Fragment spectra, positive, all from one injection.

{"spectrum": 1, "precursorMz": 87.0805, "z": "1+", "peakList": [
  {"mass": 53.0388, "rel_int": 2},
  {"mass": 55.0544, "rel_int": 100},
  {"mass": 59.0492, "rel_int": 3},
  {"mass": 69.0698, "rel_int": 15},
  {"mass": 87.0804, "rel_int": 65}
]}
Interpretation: Likely formula C5H10O ([M+H]+, ion C5H11O+). Class: Organooxygen compounds. Confidence 1.00. It comes off at 1212 s.
Chance of each structure for C5H10O [M+H]+: Pentanal, CCCCC=O 6%; 2-Pentanone, CCCC(C)=O 5%; Isovaleraldehyde, CC(C)CC=O 5%; other 84%
Peaks: m/z 55.0544 C4H7+ (loss of CH4O); m/z 69.0698 C5H9+ (loss of H2O); m/z 87.0804 C5H11O+ precursor

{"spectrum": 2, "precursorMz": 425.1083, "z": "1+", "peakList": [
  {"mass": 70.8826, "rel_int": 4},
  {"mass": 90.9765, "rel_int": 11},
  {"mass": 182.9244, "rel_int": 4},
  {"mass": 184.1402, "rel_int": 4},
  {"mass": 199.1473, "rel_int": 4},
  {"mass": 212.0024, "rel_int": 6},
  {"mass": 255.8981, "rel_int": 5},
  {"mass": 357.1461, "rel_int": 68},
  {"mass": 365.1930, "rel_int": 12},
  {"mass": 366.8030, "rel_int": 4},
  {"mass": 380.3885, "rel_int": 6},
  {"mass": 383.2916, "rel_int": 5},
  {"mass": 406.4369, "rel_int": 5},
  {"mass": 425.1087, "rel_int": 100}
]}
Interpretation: Not annotated. It comes off at 1214 s.

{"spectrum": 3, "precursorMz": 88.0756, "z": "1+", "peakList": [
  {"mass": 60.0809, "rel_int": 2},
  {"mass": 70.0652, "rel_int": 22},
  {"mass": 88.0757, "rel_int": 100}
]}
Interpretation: Likely formula C4H9NO ([M+H]+, ion C4H10NO+). Confidence 0.96. It comes off at 1217 s.
Chance of each structure for C4H9NO [M+H]+: Isobutyramide, CC(C)C(N)=O 14%; 2-(1-Aziridinyl)ethanol, OCCN1CC1 5%; pyrrolidin-3-ol, OC1CCNC1 3%; other 78%
Peaks: m/z 60.0809 C3H10N+ (loss of CO); m/z 70.0652 C4H8N+ (loss of H2O); m/z 88.0757 C4H10NO+ precursor

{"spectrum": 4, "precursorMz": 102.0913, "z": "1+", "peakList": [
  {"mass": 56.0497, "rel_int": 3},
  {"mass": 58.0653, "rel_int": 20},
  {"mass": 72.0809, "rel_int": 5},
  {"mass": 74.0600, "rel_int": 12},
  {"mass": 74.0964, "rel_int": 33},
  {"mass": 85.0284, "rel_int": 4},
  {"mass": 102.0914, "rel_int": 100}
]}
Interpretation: Ion formula C5H12NO+; adduct and structure open. Confidence 0.94. It comes off at 1220 s.
Peaks: m/z 56.0497 C3H6N+ (loss of C2H6O); m/z 58.0653 C3H8N+ (loss of C2H4O); m/z 72.0809 C4H10N+ (loss of CH2O); m/z 74.0600 C3H8NO+ (loss of C2H4); m/z 74.0964 C4H12N+ (loss of CO); m/z 102.0914 C5H12NO+ precursor

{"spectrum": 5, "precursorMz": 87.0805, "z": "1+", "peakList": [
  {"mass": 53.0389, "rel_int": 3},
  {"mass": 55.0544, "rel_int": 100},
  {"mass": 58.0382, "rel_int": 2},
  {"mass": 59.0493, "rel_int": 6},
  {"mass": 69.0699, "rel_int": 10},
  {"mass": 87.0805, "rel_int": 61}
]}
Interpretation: Likely formula C5H10O ([M+H]+, ion C5H11O+). Class: Organooxygen compounds. Confidence 1.00. It comes off at 1223 s.
Chance of each structure for C5H10O [M+H]+: Pentanal, CCCCC=O 6%; 2-Pentanone, CCCC(C)=O 5%; Isovaleraldehyde, CC(C)CC=O 5%; other 84%
Peaks: m/z 55.0544 C4H7+ (loss of CH4O); m/z 59.0493 C3H7O+ (loss of C2H4); m/z 69.0699 C5H9+ (loss of H2O); m/z 87.0805 C5H11O+ precursor

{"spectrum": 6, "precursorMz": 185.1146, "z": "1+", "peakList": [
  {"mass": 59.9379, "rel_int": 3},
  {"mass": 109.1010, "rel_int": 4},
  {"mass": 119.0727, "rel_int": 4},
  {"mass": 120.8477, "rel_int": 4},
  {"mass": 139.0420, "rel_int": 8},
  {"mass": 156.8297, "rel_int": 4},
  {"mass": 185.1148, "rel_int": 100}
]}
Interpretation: Not annotated. It comes off at 1225 s.

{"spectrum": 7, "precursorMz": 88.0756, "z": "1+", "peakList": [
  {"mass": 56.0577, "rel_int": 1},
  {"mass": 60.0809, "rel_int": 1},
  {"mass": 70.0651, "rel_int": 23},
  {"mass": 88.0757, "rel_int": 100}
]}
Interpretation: Likely formula C4H9NO ([M+H]+, ion C4H10NO+). Confidence 0.97. It comes off at 1228 s.
Chance of each structure for C4H9NO [M+H]+: Morpholine, C1COCCN1 33%; 2-(1-Aziridinyl)ethanol, OCCN1CC1 6%; other 61%
Peaks: m/z 60.0809 C3H10N+ (loss of CO); m/z 70.0651 C4H8N+ (loss of H2O); m/z 88.0757 C4H10NO+ precursor

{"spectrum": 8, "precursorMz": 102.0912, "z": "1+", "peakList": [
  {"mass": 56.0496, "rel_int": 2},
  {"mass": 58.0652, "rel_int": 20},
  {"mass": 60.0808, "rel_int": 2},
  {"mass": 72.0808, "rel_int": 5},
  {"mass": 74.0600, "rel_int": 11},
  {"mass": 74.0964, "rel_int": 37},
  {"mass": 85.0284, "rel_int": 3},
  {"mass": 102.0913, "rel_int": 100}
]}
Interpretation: Ion formula C5H12NO+; adduct and structure open. Confidence 0.94. It comes off at 1231 s.
Peaks: m/z 56.0496 C3H6N+ (loss of C2H6O); m/z 58.0652 C3H8N+ (loss of C2H4O); m/z 60.0808 C3H10N+ (loss of C2H2O); m/z 72.0808 C4H10N+ (loss of CH2O); m/z 74.0600 C3H8NO+ (loss of C2H4); m/z 74.0964 C4H12N+ (loss of CO); m/z 102.0913 C5H12NO+ precursor

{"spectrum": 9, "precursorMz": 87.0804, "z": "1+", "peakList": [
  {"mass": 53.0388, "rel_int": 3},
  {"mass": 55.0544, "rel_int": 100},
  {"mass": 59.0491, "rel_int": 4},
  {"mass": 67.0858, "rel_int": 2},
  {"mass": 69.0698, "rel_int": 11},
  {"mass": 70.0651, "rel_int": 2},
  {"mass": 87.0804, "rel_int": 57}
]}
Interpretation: Likely formula C5H10O ([M+H]+, ion C5H11O+). Class: Organooxygen compounds. Confidence 1.00. It comes off at 1234 s.
Chance of each structure for C5H10O [M+H]+: Pentanal, CCCCC=O 6%; 2-Pentanone, CCCC(C)=O 5%; Isovaleraldehyde, CC(C)CC=O 5%; other 84%
Peaks: m/z 55.0544 C4H7+ (loss of CH4O); m/z 59.0491 C3H7O+ (loss of C2H4); m/z 69.0698 C5H9+ (loss of H2O); m/z 87.0804 C5H11O+ precursor

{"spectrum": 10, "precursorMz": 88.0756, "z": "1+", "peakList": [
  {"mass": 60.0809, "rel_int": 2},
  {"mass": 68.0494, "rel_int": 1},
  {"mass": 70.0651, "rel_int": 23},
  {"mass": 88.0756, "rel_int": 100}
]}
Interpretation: Likely formula C4H9NO ([M+H]+, ion C4H10NO+). Confidence 0.97. It comes off at 1238 s.
Chance of each structure for C4H9NO [M+H]+: Morpholine, C1COCCN1 33%; 2-(1-Aziridinyl)ethanol, OCCN1CC1 6%; other 61%
Peaks: m/z 60.0809 C3H10N+ (loss of CO); m/z 70.0651 C4H8N+ (loss of H2O); m/z 88.0756 C4H10NO+ precursor

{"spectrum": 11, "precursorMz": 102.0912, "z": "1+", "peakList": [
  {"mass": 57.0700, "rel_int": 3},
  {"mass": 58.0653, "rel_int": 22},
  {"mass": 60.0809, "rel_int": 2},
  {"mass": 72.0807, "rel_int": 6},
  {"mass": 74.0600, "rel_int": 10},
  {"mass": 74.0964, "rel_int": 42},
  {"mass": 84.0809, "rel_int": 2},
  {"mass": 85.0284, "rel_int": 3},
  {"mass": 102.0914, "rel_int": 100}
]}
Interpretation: Ion formula C5H12NO+; adduct and structure open. Confidence 0.94. It comes off at 1242 s.
Peaks: m/z 57.0700 C4H9+ (loss of CH3NO); m/z 58.0653 C3H8N+ (loss of C2H4O); m/z 72.0807 C4H10N+ (loss of CH2O); m/z 74.0600 C3H8NO+ (loss of C2H4); m/z 74.0964 C4H12N+ (loss of CO); m/z 84.0809 C5H10N+ (loss of H2O); m/z 102.0914 C5H12NO+ precursor

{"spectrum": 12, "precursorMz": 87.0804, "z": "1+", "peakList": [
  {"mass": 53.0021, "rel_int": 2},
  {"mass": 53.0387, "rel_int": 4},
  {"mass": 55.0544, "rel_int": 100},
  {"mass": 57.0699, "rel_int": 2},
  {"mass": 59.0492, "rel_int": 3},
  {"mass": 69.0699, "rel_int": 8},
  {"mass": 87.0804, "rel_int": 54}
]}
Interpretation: Likely formula C5H10O ([M+H]+, ion C5H11O+). Class: Organooxygen compounds. Confidence 1.00. It comes off at 1244 s.
Chance of each structure for C5H10O [M+H]+: Pentanal, CCCCC=O 6%; 2-Pentanone, CCCC(C)=O 5%; Isovaleraldehyde, CC(C)CC=O 5%; other 84%
Peaks: m/z 55.0544 C4H7+ (loss of CH4O); m/z 69.0699 C5H9+ (loss of H2O); m/z 87.0804 C5H11O+ precursor

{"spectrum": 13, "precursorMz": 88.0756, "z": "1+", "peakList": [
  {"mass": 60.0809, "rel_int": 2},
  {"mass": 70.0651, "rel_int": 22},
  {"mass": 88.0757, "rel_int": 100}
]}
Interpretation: Likely formula C4H9NO ([M+H]+, ion C4H10NO+). Confidence 0.96. It comes off at 1249 s.
Chance of each structure for C4H9NO [M+H]+: Isobutyramide, CC(C)C(N)=O 14%; 2-(1-Aziridinyl)ethanol, OCCN1CC1 5%; pyrrolidin-3-ol, OC1CCNC1 3%; other 78%
Peaks: m/z 60.0809 C3H10N+ (loss of CO); m/z 70.0651 C4H8N+ (loss of H2O); m/z 88.0757 C4H10NO+ precursor

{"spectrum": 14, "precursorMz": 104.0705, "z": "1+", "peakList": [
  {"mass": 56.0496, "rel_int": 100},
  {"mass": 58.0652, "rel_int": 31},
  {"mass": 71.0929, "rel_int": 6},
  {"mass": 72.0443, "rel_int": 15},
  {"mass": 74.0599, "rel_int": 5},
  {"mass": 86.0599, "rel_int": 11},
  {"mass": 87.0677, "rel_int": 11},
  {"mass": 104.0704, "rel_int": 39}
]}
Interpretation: Ion formula C4H10NO2+; adduct and structure open. Confidence 1.00. It comes off at 1253 s.
Peaks: m/z 56.0496 C3H6N+ (loss of CH4O2); m/z 58.0652 C3H8N+ (loss of CH2O2); m/z 72.0443 C3H6NO+ (loss of CH4O); m/z 74.0599 C3H8NO+ (loss of CH2O); m/z 86.0599 C4H8NO+ (loss of H2O); m/z 104.0704 C4H10NO2+ precursor

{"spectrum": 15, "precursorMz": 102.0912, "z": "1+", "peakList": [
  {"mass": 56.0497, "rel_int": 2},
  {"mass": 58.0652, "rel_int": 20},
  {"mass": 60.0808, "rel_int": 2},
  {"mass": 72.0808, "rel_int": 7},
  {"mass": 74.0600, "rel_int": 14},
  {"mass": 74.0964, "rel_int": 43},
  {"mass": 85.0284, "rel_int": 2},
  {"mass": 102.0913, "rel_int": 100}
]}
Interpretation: Ion formula C5H12NO+; adduct and structure open. Confidence 0.94. It comes off at 1254 s.
Peaks: m/z 56.0497 C3H6N+ (loss of C2H6O); m/z 58.0652 C3H8N+ (loss of C2H4O); m/z 60.0808 C3H10N+ (loss of C2H2O); m/z 72.0808 C4H10N+ (loss of CH2O); m/z 74.0600 C3H8NO+ (loss of C2H4); m/z 74.0964 C4H12N+ (loss of CO); m/z 102.0913 C5H12NO+ precursor

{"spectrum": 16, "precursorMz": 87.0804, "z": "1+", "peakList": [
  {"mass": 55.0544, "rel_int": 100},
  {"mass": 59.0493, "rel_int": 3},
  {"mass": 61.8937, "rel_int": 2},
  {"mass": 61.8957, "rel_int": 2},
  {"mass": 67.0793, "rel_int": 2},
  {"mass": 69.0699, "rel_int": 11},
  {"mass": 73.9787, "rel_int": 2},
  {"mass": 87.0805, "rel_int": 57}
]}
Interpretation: Likely formula C5H10O ([M+H]+, ion C5H11O+). Class: Organooxygen compounds. Confidence 1.00. It comes off at 1255 s.
Chance of each structure for C5H10O [M+H]+: Pentanal, CCCCC=O 6%; 2-Pentanone, CCCC(C)=O 5%; Isovaleraldehyde, CC(C)CC=O 5%; other 84%
Peaks: m/z 55.0544 C4H7+ (loss of CH4O); m/z 69.0699 C5H9+ (loss of H2O); m/z 87.0805 C5H11O+ precursor

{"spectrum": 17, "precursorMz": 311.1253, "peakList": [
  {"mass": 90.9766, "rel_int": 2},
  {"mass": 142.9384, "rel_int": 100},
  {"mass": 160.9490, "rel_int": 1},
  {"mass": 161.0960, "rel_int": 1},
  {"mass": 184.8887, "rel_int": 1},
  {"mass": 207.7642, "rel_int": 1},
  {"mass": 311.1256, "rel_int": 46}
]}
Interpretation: Not annotated. It comes off at 1256 s.

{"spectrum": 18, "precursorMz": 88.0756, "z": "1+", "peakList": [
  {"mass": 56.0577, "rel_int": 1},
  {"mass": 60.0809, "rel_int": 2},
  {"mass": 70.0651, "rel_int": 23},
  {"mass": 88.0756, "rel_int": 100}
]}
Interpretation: Likely formula C4H9NO ([M+H]+, ion C4H10NO+). Confidence 0.97. It comes off at 1259 s.
Chance of each structure for C4H9NO [M+H]+: Morpholine, C1COCCN1 33%; 2-(1-Aziridinyl)ethanol, OCCN1CC1 6%; other 61%
Peaks: m/z 60.0809 C3H10N+ (loss of CO); m/z 70.0651 C4H8N+ (loss of H2O); m/z 88.0756 C4H10NO+ precursor

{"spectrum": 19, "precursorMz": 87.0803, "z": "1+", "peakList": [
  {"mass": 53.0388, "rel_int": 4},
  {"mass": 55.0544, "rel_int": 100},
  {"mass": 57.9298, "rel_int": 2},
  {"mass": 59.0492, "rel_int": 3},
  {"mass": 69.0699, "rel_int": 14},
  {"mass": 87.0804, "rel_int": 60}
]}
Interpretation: Likely formula C5H10O ([M+H]+, ion C5H11O+). Class: Organooxygen compounds. Confidence 1.00. It comes off at 1265 s.
Chance of each structure for C5H10O [M+H]+: Pentanal, CCCCC=O 6%; 2-Pentanone, CCCC(C)=O 5%; Isovaleraldehyde, CC(C)CC=O 5%; other 84%
Peaks: m/z 53.0388 C4H5+ (loss of CH6O); m/z 55.0544 C4H7+ (loss of CH4O); m/z 69.0699 C5H9+ (loss of H2O); m/z 87.0804 C5H11O+ precursor

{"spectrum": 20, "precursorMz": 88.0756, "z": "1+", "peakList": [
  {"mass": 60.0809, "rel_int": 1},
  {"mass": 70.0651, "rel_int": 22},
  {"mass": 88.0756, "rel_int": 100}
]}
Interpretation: Likely formula C4H9NO ([M+H]+, ion C4H10NO+). Confidence 0.96. It comes off at 1269 s.
Chance of each structure for C4H9NO [M+H]+: Isobutyramide, CC(C)C(N)=O 14%; 2-(1-Aziridinyl)ethanol, OCCN1CC1 5%; pyrrolidin-3-ol, OC1CCNC1 3%; other 78%
Peaks: m/z 60.0809 C3H10N+ (loss of CO); m/z 70.0651 C4H8N+ (loss of H2O); m/z 88.0756 C4H10NO+ precursor

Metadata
MS platform: Q Exactive HF
Sample metadata: material: river surface water; extract: solid-phase extraction (HLB disk), acetonitrile/water 10:90; method: LC-HRMS Q Exactive HF, positive mode; setting: river, Luxembourg monitoring
Data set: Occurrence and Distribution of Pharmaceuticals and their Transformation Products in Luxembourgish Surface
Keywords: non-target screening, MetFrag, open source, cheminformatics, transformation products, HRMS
